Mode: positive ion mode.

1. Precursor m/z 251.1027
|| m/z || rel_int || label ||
|| 251.103 || 999 || C12H15N2O4+ (precursor) ||
|| 233.093 || 246 || C12H13N2O3+ (H2O lost) ||
|| 192.066 || 141 || C10H10NO3+ (C2H5NO lost) ||
|| 161.107 || 74 || C10H13N2+ (C2H2O4 lost) ||
|| 233.132 || 68 ||  ||
|| 189.102 || 64 || C11H13N2O+ (CH2O3 lost) ||
|| 205.099 || 46 ||  ||
|| 207.112 || 40 || C11H15N2O2+ (CO2 lost) ||
|| 215.083 || 33 || C12H11N2O2+ (2 H2O lost) ||
|| 190.086 || 28 || C11H12NO2+ (CH3NO2 lost) ||
|| 233.055 || 26 ||  ||
|| 135.081 || 24 || C9H11O+ (C3H4N2O3 lost) ||
|| 145.101 || 23 || C11H13+ (CH2N2O4 lost) ||
|| 233.154 || 23 ||  ||
Annotation: Ion formula C12H15N2O4+; adduct and structure open. RT 96 s.

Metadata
Source given for the study: environmental samples
Acquired on: Q Exactive
Study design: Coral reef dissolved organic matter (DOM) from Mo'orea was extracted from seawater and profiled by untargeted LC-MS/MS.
Setting: coral reef, Mo'orea
Material: seawater DOM (PPL extract)
Method: Q Exactive LC-MS/MS, PPL extract
Project: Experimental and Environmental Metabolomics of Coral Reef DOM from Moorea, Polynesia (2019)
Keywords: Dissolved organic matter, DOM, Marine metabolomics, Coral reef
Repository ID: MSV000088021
